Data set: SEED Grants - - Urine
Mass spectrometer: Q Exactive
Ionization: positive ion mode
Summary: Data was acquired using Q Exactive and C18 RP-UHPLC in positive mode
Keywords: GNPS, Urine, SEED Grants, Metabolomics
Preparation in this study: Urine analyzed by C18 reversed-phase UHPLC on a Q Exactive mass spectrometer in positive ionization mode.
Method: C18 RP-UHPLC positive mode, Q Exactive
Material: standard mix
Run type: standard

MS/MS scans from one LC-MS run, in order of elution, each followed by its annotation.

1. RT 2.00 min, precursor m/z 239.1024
68.0499 18 C4H6N+
70.0654 100 C4H8N+
89.0597 39 C4H9O2+
105.0334 35 C7H5O+
114.0659 24
161.0519 56
165.1023 68 C9H13N2O+ (loss of C2H2O3)
177.9669 20
179.0182 19
179.0621 29
193.0969 24 C10H13N2O2+ (loss of CH2O2)
194.0926 25
197.0284 26
239.1026 52 C11H15N2O4+ precursor
Annotation: Likely formula C11H14N2O4 ([M+H]+, ion C11H15N2O4+). Likely class: Carboxylic acids and derivatives.
Ranked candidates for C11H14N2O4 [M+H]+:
- O=C(O)C1CCC2C(=O)N3CCCC3C(=O)N12 (in silico) 0.05
- O=C1OC2(OC(=O)C3CCCN32)N2CCCC12 0.05
- not listed 0.90

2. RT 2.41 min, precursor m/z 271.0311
68.0497 3 C4H6N+
92.0493 23 C6H6N+ (*c1ccc(N)cc1)
108.0442 38 C6H6NO+
110.0599 4 C6H8NO+
116.0275 4 C3H6N3S+
156.0112 100 C6H6NO2S+ (*S(=O)(=O)c1ccc(N)cc1)
157.0148 3
271.0311 10 C9H11N4O2S2+ precursor
Annotation: Level 2: sulfamethizole | C9H10N4O2S2 | [M+H]+ | Cc1nnc(NS(=O)(=O)c2ccc(N)cc2)s1. (Benzenoids / Benzene and substituted derivatives)

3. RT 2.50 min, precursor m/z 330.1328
163.0024 3
198.0908 9 C13H12NO+
214.0858 27 C13H12NO2+
225.0779 17 C14H11NO2+•
225.0972 2
226.0862 41 C14H12NO2+
228.1023 25 C14H14NO2+
229.1077 2
252.0656 16 C15H10NO3+ (loss of C3H10O2)
256.0965 12 C15H14NO3+ (loss of C3H6O2)
270.0760 30 C15H12NO4+ (loss of C3H8O)
270.1077 18
298.1060 36 C17H16NO4+ (loss of CH4O)
330.1329 100 C18H20NO5+ precursor
Annotation: Composition C18H20NO5+; not identified further.

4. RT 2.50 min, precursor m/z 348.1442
198.0912 100 C13H12NO+
199.0934 6
214.0861 22 C13H12NO2+
226.0856 92 C14H12NO2+
228.1014 11 C14H14NO2+
252.0654 33 C15H10NO3+ (loss of C3H12O3)
270.0757 47 C15H12NO4+ (loss of C3H10O2)
270.1120 35 C16H16NO3+ (loss of C2H6O3)
272.1281 33 C16H18NO3+ (loss of C2H4O3)
298.1072 58 C17H16NO4+ (loss of CH6O2)
316.1180 31 C17H18NO5+ (loss of CH4O)
330.1323 92 C18H20NO5+ (loss of H2O)
331.1368 8
348.1438 46 C18H22NO6+ precursor
Annotation: Likely formula C18H21NO6 ([M+H]+, ion C18H22NO6+).

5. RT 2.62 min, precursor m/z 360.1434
72.9362 5
83.0220 6
146.9109 6
229.1433 5
238.0860 100 C15H12NO2+
282.0752 24 C16H12NO4+ (loss of C3H10O2)
284.1263 77
310.1057 7 C18H16NO4+ (loss of CH6O2)
316.1530 7 C18H22NO4+ (loss of CO2)
Annotation: Likely formula C19H21NO6 ([M+H]+, ion C19H22NO6+).
